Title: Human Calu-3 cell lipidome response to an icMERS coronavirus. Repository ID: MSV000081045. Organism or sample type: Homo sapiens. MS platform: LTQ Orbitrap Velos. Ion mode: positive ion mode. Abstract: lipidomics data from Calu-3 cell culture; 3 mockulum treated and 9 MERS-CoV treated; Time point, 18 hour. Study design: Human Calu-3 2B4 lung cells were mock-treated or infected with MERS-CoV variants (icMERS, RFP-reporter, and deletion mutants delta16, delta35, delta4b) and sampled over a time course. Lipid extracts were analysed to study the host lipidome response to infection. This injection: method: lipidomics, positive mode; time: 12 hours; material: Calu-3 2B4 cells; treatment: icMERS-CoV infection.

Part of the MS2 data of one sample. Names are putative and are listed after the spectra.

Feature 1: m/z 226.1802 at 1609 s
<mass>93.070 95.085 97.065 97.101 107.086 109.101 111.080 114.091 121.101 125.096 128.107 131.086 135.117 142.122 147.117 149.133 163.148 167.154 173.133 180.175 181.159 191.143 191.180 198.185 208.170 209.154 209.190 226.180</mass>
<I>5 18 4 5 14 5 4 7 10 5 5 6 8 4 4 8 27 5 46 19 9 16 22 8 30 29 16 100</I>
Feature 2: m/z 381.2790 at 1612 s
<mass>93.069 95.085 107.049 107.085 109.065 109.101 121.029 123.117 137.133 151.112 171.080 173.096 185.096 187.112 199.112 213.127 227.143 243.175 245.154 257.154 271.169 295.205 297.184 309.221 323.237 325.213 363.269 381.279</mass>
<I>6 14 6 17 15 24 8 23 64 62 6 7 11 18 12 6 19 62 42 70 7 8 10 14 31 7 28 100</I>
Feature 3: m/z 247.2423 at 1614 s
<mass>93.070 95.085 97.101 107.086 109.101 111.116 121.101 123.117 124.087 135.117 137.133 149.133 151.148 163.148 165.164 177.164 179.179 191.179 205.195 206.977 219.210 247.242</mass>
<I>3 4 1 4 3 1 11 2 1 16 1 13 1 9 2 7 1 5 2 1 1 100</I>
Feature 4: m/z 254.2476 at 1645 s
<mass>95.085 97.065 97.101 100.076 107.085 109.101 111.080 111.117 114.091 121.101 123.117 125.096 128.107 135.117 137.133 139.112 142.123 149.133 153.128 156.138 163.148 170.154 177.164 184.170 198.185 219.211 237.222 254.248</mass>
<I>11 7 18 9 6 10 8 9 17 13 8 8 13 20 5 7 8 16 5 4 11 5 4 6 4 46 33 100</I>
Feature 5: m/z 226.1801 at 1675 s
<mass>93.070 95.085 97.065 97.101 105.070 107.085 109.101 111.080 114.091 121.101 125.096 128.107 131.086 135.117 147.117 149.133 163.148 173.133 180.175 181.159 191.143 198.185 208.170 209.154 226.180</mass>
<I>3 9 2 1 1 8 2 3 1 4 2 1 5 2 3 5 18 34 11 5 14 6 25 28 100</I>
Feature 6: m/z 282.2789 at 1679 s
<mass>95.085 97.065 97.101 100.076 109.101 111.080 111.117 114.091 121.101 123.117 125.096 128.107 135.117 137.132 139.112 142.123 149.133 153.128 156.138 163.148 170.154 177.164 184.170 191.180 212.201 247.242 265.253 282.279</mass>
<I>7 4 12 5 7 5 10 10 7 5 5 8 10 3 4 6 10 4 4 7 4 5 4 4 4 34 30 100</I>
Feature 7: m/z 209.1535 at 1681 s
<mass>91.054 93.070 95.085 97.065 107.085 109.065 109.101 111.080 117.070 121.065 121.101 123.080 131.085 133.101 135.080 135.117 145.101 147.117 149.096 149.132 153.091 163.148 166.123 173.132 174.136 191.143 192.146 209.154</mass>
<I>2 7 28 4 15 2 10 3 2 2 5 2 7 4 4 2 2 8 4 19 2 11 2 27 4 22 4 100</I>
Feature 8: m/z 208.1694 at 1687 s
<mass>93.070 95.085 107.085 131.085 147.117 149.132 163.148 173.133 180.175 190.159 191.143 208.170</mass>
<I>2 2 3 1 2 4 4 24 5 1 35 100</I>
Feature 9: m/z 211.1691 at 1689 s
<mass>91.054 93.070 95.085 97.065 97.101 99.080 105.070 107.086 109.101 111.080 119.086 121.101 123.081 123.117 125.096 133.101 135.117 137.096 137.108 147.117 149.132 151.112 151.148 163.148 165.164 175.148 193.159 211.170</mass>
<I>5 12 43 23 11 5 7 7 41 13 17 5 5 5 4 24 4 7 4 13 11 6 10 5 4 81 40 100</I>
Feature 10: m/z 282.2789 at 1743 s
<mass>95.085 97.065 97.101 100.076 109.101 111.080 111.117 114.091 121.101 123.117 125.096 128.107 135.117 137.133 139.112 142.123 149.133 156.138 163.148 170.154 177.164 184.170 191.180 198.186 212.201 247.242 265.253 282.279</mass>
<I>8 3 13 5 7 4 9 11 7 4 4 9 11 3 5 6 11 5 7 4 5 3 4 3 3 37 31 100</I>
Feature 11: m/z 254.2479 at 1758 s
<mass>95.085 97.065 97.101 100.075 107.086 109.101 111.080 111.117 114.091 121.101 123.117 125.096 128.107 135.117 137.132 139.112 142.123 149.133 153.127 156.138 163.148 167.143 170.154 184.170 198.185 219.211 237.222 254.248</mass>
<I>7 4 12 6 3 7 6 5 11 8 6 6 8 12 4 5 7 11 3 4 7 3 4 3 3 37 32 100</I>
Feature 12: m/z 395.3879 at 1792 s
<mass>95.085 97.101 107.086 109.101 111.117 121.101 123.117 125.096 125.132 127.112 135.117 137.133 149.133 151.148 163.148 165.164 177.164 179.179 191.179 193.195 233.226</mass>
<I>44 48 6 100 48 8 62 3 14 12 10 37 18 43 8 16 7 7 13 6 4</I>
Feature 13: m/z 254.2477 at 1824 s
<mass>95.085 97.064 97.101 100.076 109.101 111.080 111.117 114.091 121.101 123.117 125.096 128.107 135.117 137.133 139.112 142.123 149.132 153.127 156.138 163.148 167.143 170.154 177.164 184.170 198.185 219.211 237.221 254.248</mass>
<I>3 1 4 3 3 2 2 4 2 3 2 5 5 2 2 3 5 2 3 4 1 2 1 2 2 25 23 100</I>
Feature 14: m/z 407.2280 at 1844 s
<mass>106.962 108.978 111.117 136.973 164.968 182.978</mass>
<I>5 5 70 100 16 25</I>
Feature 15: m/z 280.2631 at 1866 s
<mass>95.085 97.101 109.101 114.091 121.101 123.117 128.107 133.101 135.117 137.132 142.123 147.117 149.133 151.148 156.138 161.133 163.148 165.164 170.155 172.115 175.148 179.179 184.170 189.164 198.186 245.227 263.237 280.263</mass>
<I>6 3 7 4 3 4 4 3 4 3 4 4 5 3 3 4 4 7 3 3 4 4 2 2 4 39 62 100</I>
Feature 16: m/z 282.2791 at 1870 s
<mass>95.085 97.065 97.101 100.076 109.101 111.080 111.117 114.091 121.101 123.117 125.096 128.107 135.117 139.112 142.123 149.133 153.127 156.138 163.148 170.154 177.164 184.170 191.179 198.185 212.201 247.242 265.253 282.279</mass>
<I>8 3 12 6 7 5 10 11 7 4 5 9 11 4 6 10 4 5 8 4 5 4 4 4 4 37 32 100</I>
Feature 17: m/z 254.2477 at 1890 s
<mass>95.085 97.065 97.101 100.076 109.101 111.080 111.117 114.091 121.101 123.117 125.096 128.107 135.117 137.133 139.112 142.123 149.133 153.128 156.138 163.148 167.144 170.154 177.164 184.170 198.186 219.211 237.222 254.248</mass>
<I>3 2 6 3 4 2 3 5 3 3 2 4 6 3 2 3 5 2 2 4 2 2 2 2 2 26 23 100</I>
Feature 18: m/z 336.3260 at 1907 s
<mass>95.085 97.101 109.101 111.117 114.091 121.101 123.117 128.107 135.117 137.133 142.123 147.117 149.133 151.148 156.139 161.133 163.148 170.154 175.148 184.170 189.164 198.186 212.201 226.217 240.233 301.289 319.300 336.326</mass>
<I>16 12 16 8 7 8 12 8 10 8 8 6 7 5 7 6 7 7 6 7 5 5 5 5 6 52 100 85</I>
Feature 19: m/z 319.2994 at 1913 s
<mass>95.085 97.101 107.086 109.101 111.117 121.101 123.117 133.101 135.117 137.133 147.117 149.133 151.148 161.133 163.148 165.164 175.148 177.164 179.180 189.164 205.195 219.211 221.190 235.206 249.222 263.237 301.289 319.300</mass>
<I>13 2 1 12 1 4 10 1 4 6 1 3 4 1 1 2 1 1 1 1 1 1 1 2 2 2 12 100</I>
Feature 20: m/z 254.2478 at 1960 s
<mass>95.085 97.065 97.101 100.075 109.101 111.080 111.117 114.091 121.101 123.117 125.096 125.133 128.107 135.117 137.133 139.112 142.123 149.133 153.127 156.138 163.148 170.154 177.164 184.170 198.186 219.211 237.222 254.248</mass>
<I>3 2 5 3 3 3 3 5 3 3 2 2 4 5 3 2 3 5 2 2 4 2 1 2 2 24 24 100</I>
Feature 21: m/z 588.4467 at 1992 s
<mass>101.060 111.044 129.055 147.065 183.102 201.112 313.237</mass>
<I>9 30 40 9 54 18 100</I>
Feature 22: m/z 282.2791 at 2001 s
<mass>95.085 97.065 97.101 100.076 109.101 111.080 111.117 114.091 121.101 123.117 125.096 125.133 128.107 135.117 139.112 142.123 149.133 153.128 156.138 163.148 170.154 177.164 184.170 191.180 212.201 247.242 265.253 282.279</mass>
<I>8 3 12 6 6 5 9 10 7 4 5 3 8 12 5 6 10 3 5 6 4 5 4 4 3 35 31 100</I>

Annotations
1 (226.1802): The ion is C13H24NO2+. Confidence 1.00.
Fragment ions: 226.180 precursor | 209.154 C13H21O2+ loss of NH3 | 208.170 C13H22NO+ loss of H2O | 198.185 C12H24NO+ loss of CO | 191.143 C13H19O+ loss of H2O + NH3 | 181.159 C12H21O+ loss of CH3NO | 180.175 C12H22N+ loss of CH2O2 | 173.133 C13H17+ loss of 2 H2O + NH3 | 163.148 C12H19+ loss of CH5NO2 | 149.133 C11H17+ loss of C2H7NO2 | 147.117 C11H15+ loss of C2H9NO2 | 142.122 C8H16NO+ loss of C5H8O | 135.117 C10H15+ loss of C3H9NO2 | 131.086 C10H11+ loss of C3H13NO2 | 128.107 C7H14NO+ loss of C6H10O | 125.096 C8H13O+ | 121.101 C9H13+ | 114.091 C6H12NO+ | 111.080 C7H11O+ | 109.101 C8H13+ | 107.086 C8H11+ | 97.101 C7H13+ | 97.065 C6H9O+ | 95.085 C7H11+ | 93.070 C7H9+
2 (381.2790): Best ion formula, uncertain: C26H37O2+.
Fragment ions: 381.279 precursor | 363.269 C26H35O+ loss of H2O | 323.237 C23H31O+ loss of C3H6O | 309.221 C22H29O+ loss of C4H8O | 297.184 C20H25O2+ loss of C6H12 | 295.205 C21H27O+ loss of C5H10O | 271.169 C18H23O2+ | 257.154 C17H21O2+ | 245.154 C16H21O2+ | 243.175 C17H23O+ | 227.143 C16H19O+ | 213.127 C15H17O+ | 199.112 C14H15O+ | 187.112 C13H15O+ | 185.096 C13H13O+ | 173.096 C12H13O+ | 171.080 C12H11O+ | 151.112 C10H15O+ | 137.133 C10H17+ | 123.117 C9H15+ | 121.029 C7H5O2+ | 109.101 C8H13+ | 109.065 C7H9O+ | 107.085 C8H11+ | 107.049 C7H7O+ | 95.085 C7H11+ | 93.069 C7H9+
3 (247.2423): The ion is C18H31+. May be an in-source fragment. Confidence 1.00.
Fragment ions: 247.242 precursor | 205.195 C15H25+ loss of C3H6 | 191.179 C14H23+ loss of C4H8 | 179.179 C13H23+ loss of C5H8 | 177.164 C13H21+ loss of C5H10 | 165.164 C12H21+ loss of C6H10 | 163.148 C12H19+ loss of C6H12 | 151.148 C11H19+ loss of C7H12 | 149.133 C11H17+ loss of C7H14 | 137.133 C10H17+ | 135.117 C10H15+ | 123.117 C9H15+ | 121.101 C9H13+ | 109.101 C8H13+ | 107.086 C8H11+ | 97.101 C7H13+ | 95.085 C7H11+ | 93.070 C7H9+
4 (254.2476): Ion C16H32NO+, likely [M+H]+ of C16H31NO; structure open. Likely class: Fatty Acyls.
Fragment ions: 254.248 precursor | 237.222 C16H29O+ loss of NH3 | 219.211 C16H27+ loss of H2O + NH3 | 198.185 C12H24NO+ loss of C4H8 | 184.170 C11H22NO+ loss of C5H10 | 177.164 C13H21+ loss of C3H11NO | 170.154 C10H20NO+ loss of C6H12 | 156.138 C9H18NO+ loss of C7H14 | 153.128 C10H17O+ | 142.123 C8H16NO+ | 139.112 C9H15O+ | 137.133 C10H17+ | 135.117 C10H15+ | 128.107 C7H14NO+ | 125.096 C8H13O+ | 123.117 C9H15+ | 121.101 C9H13+ | 114.091 C6H12NO+ | 111.117 C8H15+ | 111.080 C7H11O+ | 109.101 C8H13+ | 107.085 C8H11+ | 100.076 C5H10NO+ | 97.101 C7H13+ | 97.065 C6H9O+ | 95.085 C7H11+
5 (226.1801): The ion is C13H24NO2+.
Fragment ions: 226.180 precursor | 209.154 C13H21O2+ loss of NH3 | 208.170 C13H22NO+ loss of H2O | 198.185 C12H24NO+ loss of CO | 191.143 C13H19O+ loss of H2O + NH3 | 181.159 C12H21O+ loss of CH3NO | 180.175 C12H22N+ loss of CH2O2 | 173.133 C13H17+ loss of 2 H2O + NH3 | 163.148 C12H19+ loss of CH5NO2 | 149.133 C11H17+ loss of C2H7NO2 | 147.117 C11H15+ loss of C2H9NO2 | 135.117 C10H15+ loss of C3H9NO2 | 131.086 C10H11+ loss of C3H13NO2 | 125.096 C8H13O+ | 121.101 C9H13+ | 114.091 C6H12NO+ | 111.080 C7H11O+ | 109.101 C8H13+ | 107.085 C8H11+ | 97.065 C6H9O+ | 95.085 C7H11+ | 93.070 C7H9+
6 (282.2789): FA 18:1 amide, C18H35NO, [M+H]+ (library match). Compound class: fatty acid amide.
Fragment ions: 282.279 precursor | 265.253 C18H33O+ loss of NH3 | 247.242 C18H31+ loss of H2O + NH3 | 212.201 C13H26NO+ loss of C5H10 | 184.170 C11H22NO+ loss of C7H14 | 170.154 C10H20NO+ | 156.138 C9H18NO+ | 153.128 C10H17O+ | 149.133 C11H17+ | 142.123 C8H16NO+ | 139.112 C9H15O+ | 137.132 C10H17+ | 135.117 C10H15+ | 128.107 C7H14NO+ | 125.096 C8H13O+ | 123.117 C9H15+ | 121.101 C9H13+ | 114.091 C6H12NO+ | 111.117 C8H15+ | 111.080 C7H11O+ | 109.101 C8H13+ | 100.076 C5H10NO+ | 97.101 C7H13+ | 97.065 C6H9O+ | 95.085 C7H11+
7 (209.1535): The ion is C13H21O2+. Confidence 1.00.
Fragment ions: 209.154 precursor | 191.143 C13H19O+ loss of H2O | 173.132 C13H17+ loss of 2 H2O | 163.148 C12H19+ loss of CH2O2 | 153.091 C9H13O2+ loss of C4H8 | 149.132 C11H17+ loss of C2H4O2 | 149.096 C10H13O+ loss of C3H8O | 147.117 C11H15+ loss of C2H6O2 | 145.101 C11H13+ loss of C2H8O2 | 135.117 C10H15+ loss of C3H6O2 | 135.080 C9H11O+ loss of C4H10O | 133.101 C10H13+ loss of C3H8O2 | 131.085 C10H11+ loss of C3H10O2 | 123.080 C8H11O+ loss of C5H10O | 121.101 C9H13+ loss of C4H8O2 | 121.065 C8H9O+ loss of C5H12O | 111.080 C7H11O+ loss of C6H10O | 109.101 C8H13+ | 109.065 C7H9O+ | 107.085 C8H11+ | 97.065 C6H9O+ | 95.085 C7H11+ | 93.070 C7H9+ | 91.054 C7H7+
8 (208.1694): The ion is C13H22NO+.
Fragment ions: 208.170 precursor | 191.143 C13H19O+ loss of NH3 | 180.175 C12H22N+ loss of CO | 173.133 C13H17+ loss of H2O + NH3 | 163.148 C12H19+ loss of CH3NO | 149.132 C11H17+ loss of C2H5NO | 147.117 C11H15+ loss of C2H7NO | 107.085 C8H11+ | 95.085 C7H11+ | 93.070 C7H9+
9 (211.1691): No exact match. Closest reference: 3-hydroxylauric acid, CCCCCCCCCC(O)CC(=O)O ([M+H-H2O]+ 199.1693), shifted by +12.0000 (+C). That gives C13H23O2+. The link is tentative.
Fragment ions: 211.170 precursor | 193.159 C13H21O+ loss of H2O | 175.148 C13H19+ loss of 2 H2O | 163.148 C12H19+ loss of CH4O2 | 151.148 C11H19+ loss of C2H4O2 | 151.112 C10H15O+ loss of C3H8O | 149.132 C11H17+ loss of C2H6O2 | 147.117 C11H15+ loss of C2H8O2 | 137.096 C9H13O+ loss of C4H10O | 135.117 C10H15+ loss of C3H8O2 | 133.101 C10H13+ loss of C3H10O2 | 125.096 C8H13O+ loss of C5H10O | 123.117 C9H15+ loss of C4H8O2 | 123.081 C8H11O+ loss of C5H12O | 121.101 C9H13+ loss of C4H10O2 | 111.080 C7H11O+ | 109.101 C8H13+ | 107.086 C8H11+ | 105.070 C8H9+ | 99.080 C6H11O+ | 97.101 C7H13+ | 97.065 C6H9O+ | 95.085 C7H11+ | 93.070 C7H9+ | 91.054 C7H7+
10 (282.2789): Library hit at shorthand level: FA 18:1 amide | C18H35NO | [M+H]+. Belongs to fatty acid amide.
Fragment ions: 282.279 precursor | 265.253 C18H33O+ loss of NH3 | 247.242 C18H31+ loss of H2O + NH3 | 212.201 C13H26NO+ loss of C5H10 | 198.186 C12H24NO+ loss of C6H12 | 184.170 C11H22NO+ loss of C7H14 | 170.154 C10H20NO+ | 156.138 C9H18NO+ | 149.133 C11H17+ | 142.123 C8H16NO+ | 139.112 C9H15O+ | 137.133 C10H17+ | 135.117 C10H15+ | 128.107 C7H14NO+ | 125.096 C8H13O+ | 123.117 C9H15+ | 121.101 C9H13+ | 114.091 C6H12NO+ | 111.117 C8H15+ | 111.080 C7H11O+ | 109.101 C8H13+ | 100.076 C5H10NO+ | 97.101 C7H13+ | 97.065 C6H9O+ | 95.085 C7H11+
11 (254.2479): Ion C16H32NO+, likely [M+H]+ of C16H31NO; structure open. Likely class: Fatty Acyls.
Fragment ions: 254.248 precursor | 237.222 C16H29O+ loss of NH3 | 219.211 C16H27+ loss of H2O + NH3 | 198.185 C12H24NO+ loss of C4H8 | 184.170 C11H22NO+ loss of C5H10 | 170.154 C10H20NO+ loss of C6H12 | 167.143 C11H19O+ loss of C5H13N | 156.138 C9H18NO+ loss of C7H14 | 153.127 C10H17O+ | 142.123 C8H16NO+ | 139.112 C9H15O+ | 137.132 C10H17+ | 135.117 C10H15+ | 128.107 C7H14NO+ | 125.096 C8H13O+ | 123.117 C9H15+ | 121.101 C9H13+ | 114.091 C6H12NO+ | 111.117 C8H15+ | 111.080 C7H11O+ | 109.101 C8H13+ | 107.086 C8H11+ | 100.075 C5H10NO+ | 97.101 C7H13+ | 97.065 C6H9O+ | 95.085 C7H11+
12 (395.3879): Ion C26H51O2+, likely [M+H]+ of C26H50O2; structure open.
Fragment ions: 193.195 C14H25+ | 191.179 C14H23+ | 179.179 C13H23+ | 177.164 C13H21+ | 165.164 C12H21+ | 163.148 C12H19+ | 151.148 C11H19+ | 149.133 C11H17+ | 137.133 C10H17+ | 135.117 C10H15+ | 127.112 C8H15O+ | 125.132 C9H17+ | 123.117 C9H15+ | 121.101 C9H13+ | 111.117 C8H15+ | 109.101 C8H13+ | 107.086 C8H11+ | 97.101 C7H13+ | 95.085 C7H11+
13 (254.2477): Ion C16H32NO+, likely [M+H]+ of C16H31NO; structure open. Likely class: Fatty Acyls.
Fragment ions: 254.248 precursor | 237.221 C16H29O+ loss of NH3 | 219.211 C16H27+ loss of H2O + NH3 | 198.185 C12H24NO+ loss of C4H8 | 184.170 C11H22NO+ loss of C5H10 | 177.164 C13H21+ loss of C3H11NO | 170.154 C10H20NO+ loss of C6H12 | 167.143 C11H19O+ loss of C5H13N | 156.138 C9H18NO+ loss of C7H14 | 153.127 C10H17O+ | 142.123 C8H16NO+ | 139.112 C9H15O+ | 137.133 C10H17+ | 135.117 C10H15+ | 128.107 C7H14NO+ | 125.096 C8H13O+ | 123.117 C9H15+ | 121.101 C9H13+ | 114.091 C6H12NO+ | 111.117 C8H15+ | 111.080 C7H11O+ | 109.101 C8H13+ | 100.076 C5H10NO+ | 97.101 C7H13+ | 97.064 C6H9O+ | 95.085 C7H11+
14 (407.2280): Ion C20H39O4S2+, likely [M+H]+ of C20H38O4S2; structure open. Confidence 0.97.
Structure candidates for C20H38O4S2 [M+H]+, most likely first: CCCCC(CC)COC(=O)CSSCC(=O)OCC(CC)CCCC, p=26% | CC(C)CCCCCOC(=O)CSSCC(=O)OCCCCCC(C)C, p=12% | octyl 2-[(2-octoxy-2-oxoethyl)disulfanyl]acetate, CCCCCCCCOC(=O)CSSCC(=O)OCCCCCCCC, p=6% | not listed, p=56%
Fragment ions: 182.978 C4H7O4S2+ | 164.968 C4H5O3S2+ | 136.973 C3H5O2S2+ | 111.117 C8H15+ | 108.978 C2H5OS2+ | 106.962 C2H3OS2+
15 (280.2631): The ion is C18H34NO+. Confidence 1.00.
Fragment ions: 280.263 precursor | 263.237 C18H31O+ loss of NH3 | 245.227 C18H29+ loss of H2O + NH3 | 198.186 C12H24NO+ loss of C6H10 | 179.179 C13H23+ | 170.155 C10H20NO+ | 165.164 C12H21+ | 163.148 C12H19+ | 156.138 C9H18NO+ | 151.148 C11H19+ | 149.133 C11H17+ | 147.117 C11H15+ | 142.123 C8H16NO+ | 137.132 C10H17+ | 135.117 C10H15+ | 133.101 C10H13+ | 128.107 C7H14NO+ | 123.117 C9H15+ | 121.101 C9H13+ | 114.091 C6H12NO+ | 109.101 C8H13+ | 97.101 C7H13+ | 95.085 C7H11+
16 (282.2791): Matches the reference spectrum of FA 18:1 amide: C18H35NO, ion [M+H]+. Double-bond position and branching are not determined. (fatty acid amide).
Fragment ions: 282.279 precursor | 265.253 C18H33O+ loss of NH3 | 247.242 C18H31+ loss of H2O + NH3 | 212.201 C13H26NO+ loss of C5H10 | 198.185 C12H24NO+ loss of C6H12 | 184.170 C11H22NO+ loss of C7H14 | 170.154 C10H20NO+ | 156.138 C9H18NO+ | 153.127 C10H17O+ | 149.133 C11H17+ | 142.123 C8H16NO+ | 139.112 C9H15O+ | 135.117 C10H15+ | 128.107 C7H14NO+ | 125.096 C8H13O+ | 123.117 C9H15+ | 121.101 C9H13+ | 114.091 C6H12NO+ | 111.117 C8H15+ | 111.080 C7H11O+ | 109.101 C8H13+ | 100.076 C5H10NO+ | 97.101 C7H13+ | 97.065 C6H9O+ | 95.085 C7H11+
17 (254.2477): Ion C16H32NO+, likely [M+H]+ of C16H31NO; structure open. Likely class: Fatty Acyls. Confidence 0.91.
Fragment ions: 254.248 precursor | 237.222 C16H29O+ loss of NH3 | 219.211 C16H27+ loss of H2O + NH3 | 198.186 C12H24NO+ loss of C4H8 | 184.170 C11H22NO+ loss of C5H10 | 177.164 C13H21+ loss of C3H11NO | 170.154 C10H20NO+ loss of C6H12 | 167.144 C11H19O+ loss of C5H13N | 156.138 C9H18NO+ loss of C7H14 | 153.128 C10H17O+ | 142.123 C8H16NO+ | 139.112 C9H15O+ | 137.133 C10H17+ | 135.117 C10H15+ | 128.107 C7H14NO+ | 125.096 C8H13O+ | 123.117 C9H15+ | 121.101 C9H13+ | 114.091 C6H12NO+ | 111.117 C8H15+ | 111.080 C7H11O+ | 109.101 C8H13+ | 100.076 C5H10NO+ | 97.101 C7H13+ | 97.065 C6H9O+ | 95.085 C7H11+
18 (336.3260): The ion is C22H42NO+.
Fragment ions: 336.326 precursor | 319.300 C22H39O+ loss of NH3 | 301.289 C22H37+ loss of H2O + NH3 | 240.233 C15H30NO+ loss of C7H12 | 226.217 C14H28NO+ | 212.201 C13H26NO+ | 198.186 C12H24NO+ | 184.170 C11H22NO+ | 175.148 C13H19+ | 170.154 C10H20NO+ | 163.148 C12H19+ | 161.133 C12H17+ | 156.139 C9H18NO+ | 151.148 C11H19+ | 149.133 C11H17+ | 147.117 C11H15+ | 142.123 C8H16NO+ | 137.133 C10H17+ | 135.117 C10H15+ | 128.107 C7H14NO+ | 123.117 C9H15+ | 121.101 C9H13+ | 114.091 C6H12NO+ | 111.117 C8H15+ | 109.101 C8H13+ | 97.101 C7H13+ | 95.085 C7H11+
19 (319.2994): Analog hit: FA 18:2 | [M+H-H2O]+ | delta +56.0626 | +C4H8. Ion formula C22H39O+. Probably C4H8 more (longer chain); the site is not known. The formula is firmer than the structure.
Fragment ions: 319.300 precursor | 301.289 C22H37+ loss of H2O | 263.237 C18H31O+ loss of C4H8 | 235.206 C16H27O+ loss of C6H12 | 219.211 C16H27+ | 205.195 C15H25+ | 189.164 C14H21+ | 179.180 C13H23+ | 177.164 C13H21+ | 175.148 C13H19+ | 165.164 C12H21+ | 163.148 C12H19+ | 161.133 C12H17+ | 151.148 C11H19+ | 149.133 C11H17+ | 147.117 C11H15+ | 137.133 C10H17+ | 135.117 C10H15+ | 133.101 C10H13+ | 123.117 C9H15+ | 121.101 C9H13+ | 111.117 C8H15+ | 109.101 C8H13+ | 107.086 C8H11+ | 97.101 C7H13+ | 95.085 C7H11+
20 (254.2478): Ion C16H32NO+, likely [M+H]+ of C16H31NO; structure open. Likely class: Fatty Acyls. Confidence 0.91.
Fragment ions: 254.248 precursor | 237.222 C16H29O+ loss of NH3 | 219.211 C16H27+ loss of H2O + NH3 | 198.186 C12H24NO+ loss of C4H8 | 184.170 C11H22NO+ loss of C5H10 | 177.164 C13H21+ loss of C3H11NO | 170.154 C10H20NO+ loss of C6H12 | 156.138 C9H18NO+ loss of C7H14 | 153.127 C10H17O+ | 142.123 C8H16NO+ | 139.112 C9H15O+ | 137.133 C10H17+ | 135.117 C10H15+ | 128.107 C7H14NO+ | 125.133 C9H17+ | 125.096 C8H13O+ | 123.117 C9H15+ | 121.101 C9H13+ | 114.091 C6H12NO+ | 111.117 C8H15+ | 111.080 C7H11O+ | 109.101 C8H13+ | 100.075 C5H10NO+ | 97.101 C7H13+ | 97.065 C6H9O+ | 95.085 C7H11+
21 (588.4467): Ion C32H62NO8+, likely [M+NH4]+ of C32H58O8; structure open. Confidence 0.97.
Fragment ions: 313.237 C18H33O4+ | 201.112 C10H17O4+ | 183.102 C10H15O3+ | 147.065 C6H11O4+ | 129.055 C6H9O3+ | 111.044 C6H7O2+ | 101.060 C5H9O2+
22 (282.2791): C18H35NO, seen as [M+H]+: FA 18:1 amide. Belongs to fatty acid amide.
Fragment ions: 282.279 precursor | 265.253 C18H33O+ loss of NH3 | 247.242 C18H31+ loss of H2O + NH3 | 212.201 C13H26NO+ loss of C5H10 | 184.170 C11H22NO+ loss of C7H14 | 170.154 C10H20NO+ | 156.138 C9H18NO+ | 153.128 C10H17O+ | 149.133 C11H17+ | 142.123 C8H16NO+ | 139.112 C9H15O+ | 135.117 C10H15+ | 128.107 C7H14NO+ | 125.133 C9H17+ | 125.096 C8H13O+ | 123.117 C9H15+ | 121.101 C9H13+ | 114.091 C6H12NO+ | 111.117 C8H15+ | 111.080 C7H11O+ | 109.101 C8H13+ | 100.076 C5H10NO+ | 97.101 C7H13+ | 97.065 C6H9O+ | 95.085 C7H11+
